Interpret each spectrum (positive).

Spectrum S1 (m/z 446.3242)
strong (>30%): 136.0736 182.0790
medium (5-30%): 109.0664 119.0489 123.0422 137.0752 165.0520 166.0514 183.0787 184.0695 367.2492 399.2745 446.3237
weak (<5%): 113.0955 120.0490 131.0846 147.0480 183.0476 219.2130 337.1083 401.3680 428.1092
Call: Composition C27H44NO4+; not identified further. Likely class: Carboxylic acids and derivatives. Estimated probability 0.99. RT 414 s.
Peak assignments: 113.0955 C7H13O+ | 119.0489 C8H7O+ | 123.0422 C7H7O2+ | 131.0846 C10H11+ | 136.0736 C8H10NO+ | 182.0790 C9H12NO3+ | 183.0787 C13H11O+ | 446.3237 precursor

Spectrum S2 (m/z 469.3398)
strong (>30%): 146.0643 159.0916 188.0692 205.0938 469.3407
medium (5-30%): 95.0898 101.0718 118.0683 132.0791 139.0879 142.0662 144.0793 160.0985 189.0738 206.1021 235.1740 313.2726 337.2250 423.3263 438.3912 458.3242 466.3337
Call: Ion C29H45N2O3+, likely [M+H]+ of C29H44N2O3; structure open. Likely class: Carboxylic acids and derivatives. Estimated probability 0.90. RT 442 s.
Peak assignments: 101.0718 C4H9N2O+ | 132.0791 C9H10N+ | 142.0662 C10H8N+ | 144.0793 C10H10N+ | 159.0916 C10H11N2+ | 188.0692 C11H10NO2+ | 313.2726 C19H37O3+ | 337.2250 C22H29N2O+ | 469.3407 precursor

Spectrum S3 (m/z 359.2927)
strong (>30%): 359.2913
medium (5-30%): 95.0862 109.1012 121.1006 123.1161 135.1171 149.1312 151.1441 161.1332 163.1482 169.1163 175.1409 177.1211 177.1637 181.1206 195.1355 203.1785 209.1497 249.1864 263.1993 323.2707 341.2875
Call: Composition C24H39O2+; not identified further. Likely class: Steroids and steroid derivatives. Estimated probability 1.00. RT 368 s.
Peak assignments: 95.0862 C7H11+ | 109.1012 C8H13+ | 121.1006 C9H13+ | 123.1161 C9H15+ | 135.1171 C10H15+ | 149.1312 C11H17+ | 161.1332 C12H17+ | 163.1482 C12H19+ | 177.1637 C13H21+ | 181.1206 C11H17O2+ | 195.1355 C12H19O2+ | 203.1785 C15H23+ | 249.1864 C16H25O2+ | 263.1993 C17H27O2+ (loss of C7H12) | 323.2707 C24H35+ (loss of 2 H2O) | 359.2913 precursor

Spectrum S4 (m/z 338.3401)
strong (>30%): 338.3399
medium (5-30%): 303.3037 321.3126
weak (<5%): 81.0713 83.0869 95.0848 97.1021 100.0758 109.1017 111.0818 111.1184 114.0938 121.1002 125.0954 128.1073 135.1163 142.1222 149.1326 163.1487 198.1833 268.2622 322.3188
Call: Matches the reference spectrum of FA 22:1 amide: C22H43NO, ion [M+H]+. Class: fatty acid amide. RT 497 s.
Peak assignments: 81.0713 C6H9+ | 83.0869 C6H11+ | 95.0848 C7H11+ | 97.1021 C7H13+ | 100.0758 C5H10NO+ | 109.1017 C8H13+ | 121.1002 C9H13+ | 125.0954 C8H13O+ | 128.1073 C7H14NO+ | 135.1163 C10H15+ | 142.1222 C8H16NO+ | 149.1326 C11H17+ | 163.1487 C12H19+ | 198.1833 C12H24NO+ | 268.2622 C17H34NO+ (loss of C5H10) | 303.3037 C22H39+ (loss of H2O + NH3) | 321.3126 C22H41O+ (loss of NH3) | 338.3399 precursor

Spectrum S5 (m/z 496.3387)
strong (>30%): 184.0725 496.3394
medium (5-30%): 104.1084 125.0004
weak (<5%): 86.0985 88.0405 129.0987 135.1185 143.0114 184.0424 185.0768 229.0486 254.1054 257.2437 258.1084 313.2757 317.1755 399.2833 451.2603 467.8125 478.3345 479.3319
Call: [M+H]+ of C24H50NO7P. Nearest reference: LPC 16:0; the fit is partial. Class: lysophosphatidylcholine. RT 368 s.
Peak assignments: 104.1084 C5H14NO+ | 125.0004 C2H6O4P+ | 184.0725 C5H15NO4P+ | 258.1084 C8H21NO6P+ | 496.3394 precursor

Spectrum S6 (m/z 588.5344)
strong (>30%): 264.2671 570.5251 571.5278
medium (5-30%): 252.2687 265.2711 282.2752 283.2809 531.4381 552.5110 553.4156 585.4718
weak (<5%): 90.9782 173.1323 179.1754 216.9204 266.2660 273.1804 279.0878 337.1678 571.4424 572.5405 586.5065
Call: Ion C38H70NO3+, likely [M+H]+ of C38H69NO3; structure open. Likely class: Sphingolipids. Estimated probability 0.95. RT 578 s.
Peak assignments: 252.2687 C17H34N+ | 264.2671 C18H34N+ | 282.2752 C18H36NO+ | 552.5110 C38H66NO+ (loss of 2 H2O) | 570.5251 C38H68NO2+ (loss of H2O)

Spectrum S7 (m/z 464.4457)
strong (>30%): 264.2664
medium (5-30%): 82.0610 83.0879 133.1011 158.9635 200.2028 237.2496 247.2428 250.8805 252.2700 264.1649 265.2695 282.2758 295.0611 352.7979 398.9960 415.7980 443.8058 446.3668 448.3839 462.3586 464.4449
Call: Best ion formula, uncertain: C30H58NO2+. Likely class: Sphingolipids. Estimated probability 0.87. RT 521 s.
Peak assignments: 133.1011 C10H13+ | 247.2428 C18H31+ | 252.2700 C17H34N+ | 264.2664 C18H34N+ | 282.2758 C18H36NO+ | 464.4449 precursor

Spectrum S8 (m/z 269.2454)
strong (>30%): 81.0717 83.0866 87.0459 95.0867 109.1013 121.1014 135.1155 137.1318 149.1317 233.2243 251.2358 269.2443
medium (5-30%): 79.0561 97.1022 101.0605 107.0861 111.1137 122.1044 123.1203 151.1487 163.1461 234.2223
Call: Composition C17H33O2+; not identified further. Estimated probability 1.00. RT 343 s.
Peak assignments: 83.0866 C6H11+ | 95.0867 C7H11+ | 97.1022 C7H13+ | 101.0605 C5H9O2+ | 107.0861 C8H11+ | 109.1013 C8H13+ | 121.1014 C9H13+ | 135.1155 C10H15+ | 137.1318 C10H17+ | 151.1487 C11H19+ | 233.2243 C17H29+ (loss of 2 H2O) | 251.2358 C17H31O+ (loss of H2O) | 269.2443 precursor

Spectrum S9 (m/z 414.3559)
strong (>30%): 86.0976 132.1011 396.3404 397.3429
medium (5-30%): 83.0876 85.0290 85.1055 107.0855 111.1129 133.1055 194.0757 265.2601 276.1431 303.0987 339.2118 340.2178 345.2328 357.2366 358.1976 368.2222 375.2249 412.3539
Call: Composition C24H48NO4+; not identified further. Likely class: Carboxylic acids and derivatives. Estimated probability 0.98. RT 387 s.
Peak assignments: 85.0290 C4H5O2+ | 86.0976 C5H12N+ | 107.0855 C8H11+ | 132.1011 C6H14NO2+

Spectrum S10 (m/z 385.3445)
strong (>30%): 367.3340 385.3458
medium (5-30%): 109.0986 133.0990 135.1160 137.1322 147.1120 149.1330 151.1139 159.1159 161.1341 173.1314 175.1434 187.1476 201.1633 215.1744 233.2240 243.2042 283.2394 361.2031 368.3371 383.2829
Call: Composition C27H45O+; not identified further. Likely class: Steroids and steroid derivatives. Estimated probability 0.99. RT 435 s.
Peak assignments: 133.0990 C10H13+ | 135.1160 C10H15+ | 137.1322 C10H17+ | 149.1330 C11H17+ | 159.1159 C12H15+ | 173.1314 C13H17+ | 187.1476 C14H19+ | 201.1633 C15H21+ | 233.2240 C17H29+ | 283.2394 C21H31+ | 367.3340 C27H43+ (loss of H2O) | 385.3458 precursor

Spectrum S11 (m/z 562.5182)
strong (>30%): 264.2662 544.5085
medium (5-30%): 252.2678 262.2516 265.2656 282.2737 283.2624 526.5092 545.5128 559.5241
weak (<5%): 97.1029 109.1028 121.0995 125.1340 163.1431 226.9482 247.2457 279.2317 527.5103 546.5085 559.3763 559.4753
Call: Ion C36H68NO3+, likely [M+H]+ of C36H67NO3; structure open. Likely class: Sphingolipids. Estimated probability 0.96. RT 562 s.
Peak assignments: 252.2678 C17H34N+ | 262.2516 C18H32N+ | 264.2662 C18H34N+ | 283.2624 C18H35O2+ | 544.5085 C36H66NO2+ (loss of H2O)

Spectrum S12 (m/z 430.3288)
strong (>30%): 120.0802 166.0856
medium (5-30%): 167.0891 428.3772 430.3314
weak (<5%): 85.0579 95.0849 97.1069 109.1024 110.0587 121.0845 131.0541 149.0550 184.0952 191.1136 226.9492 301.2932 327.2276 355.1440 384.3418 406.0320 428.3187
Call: Ion C27H44NO3+, likely [M+H]+ of C27H43NO3; structure open. Likely class: Carboxylic acids and derivatives. Estimated probability 0.95. RT 456 s.
Peak assignments: 95.0849 C7H11+ | 120.0802 C8H10N+ | 166.0856 C9H12NO2+ | 430.3314 precursor

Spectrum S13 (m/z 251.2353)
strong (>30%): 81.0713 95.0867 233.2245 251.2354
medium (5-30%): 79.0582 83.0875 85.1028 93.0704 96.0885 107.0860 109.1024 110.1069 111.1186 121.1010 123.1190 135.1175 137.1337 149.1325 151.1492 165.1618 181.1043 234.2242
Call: Composition C17H31O+; not identified further. Estimated probability 1.00. Co-elutes with S8, which gives this ion as a fragment: possibly formed in the source. RT 342 s.
Peak assignments: 81.0713 C6H9+ | 93.0704 C7H9+ | 95.0867 C7H11+ | 107.0860 C8H11+ | 109.1024 C8H13+ | 121.1010 C9H13+ | 135.1175 C10H15+ | 137.1337 C10H17+ | 149.1325 C11H17+ | 151.1492 C11H19+ | 165.1618 C12H21+ (loss of C5H10O) | 233.2245 C17H29+ (loss of H2O) | 251.2354 precursor

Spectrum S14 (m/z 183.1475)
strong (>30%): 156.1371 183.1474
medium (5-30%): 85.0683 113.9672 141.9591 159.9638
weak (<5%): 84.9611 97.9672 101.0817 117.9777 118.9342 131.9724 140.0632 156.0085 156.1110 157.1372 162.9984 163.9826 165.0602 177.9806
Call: Ion C10H19N2O+, likely [M+H]+ of C10H18N2O; structure open. Estimated probability 0.90. RT 181 s.
Peak assignments: 156.1371 C9H18NO+ (loss of HCN) | 183.1474 precursor

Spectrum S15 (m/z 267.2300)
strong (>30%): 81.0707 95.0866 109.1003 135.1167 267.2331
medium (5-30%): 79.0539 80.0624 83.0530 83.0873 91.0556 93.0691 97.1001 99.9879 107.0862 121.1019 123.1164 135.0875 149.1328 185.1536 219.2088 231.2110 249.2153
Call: Composition C17H31O2+; not identified further. Estimated probability 0.99. RT 305 s.
Peak assignments: 79.0539 C6H7+ | 81.0707 C6H9+ | 91.0556 C7H7+ | 93.0691 C7H9+ | 95.0866 C7H11+ | 97.1001 C7H13+ | 107.0862 C8H11+ | 109.1003 C8H13+ | 121.1019 C9H13+ | 123.1164 C9H15+ | 135.1167 C10H15+ | 149.1328 C11H17+ | 185.1536 C11H21O2+ (loss of C6H10) | 219.2088 C16H27+ (loss of CH4O2) | 231.2110 C17H27+ (loss of 2 H2O) | 267.2331 precursor

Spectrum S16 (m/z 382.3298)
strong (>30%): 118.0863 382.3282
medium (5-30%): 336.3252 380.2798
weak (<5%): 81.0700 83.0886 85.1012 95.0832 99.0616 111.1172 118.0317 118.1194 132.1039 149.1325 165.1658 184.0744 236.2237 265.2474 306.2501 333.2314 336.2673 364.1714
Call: Ion C23H44NO3+, likely [M+H]+ of C23H43NO3; structure open. Likely class: Carboxylic acids and derivatives. Estimated probability 0.95. RT 445 s.
Peak assignments: 118.0863 C5H12NO2+ | 336.3252 C22H42NO+ (loss of CH2O2) | 382.3282 precursor

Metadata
Source: Homo sapiens
Acquired on: impact
Preparation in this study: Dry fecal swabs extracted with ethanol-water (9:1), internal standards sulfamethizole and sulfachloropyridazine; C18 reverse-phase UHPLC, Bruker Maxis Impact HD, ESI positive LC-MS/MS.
Time: day 12
Method: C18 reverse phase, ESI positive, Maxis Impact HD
Extract: ethanol-water (9:1)
Material: feces
Clinical group: healthy
Title: Malawi Legume Study
MassIVE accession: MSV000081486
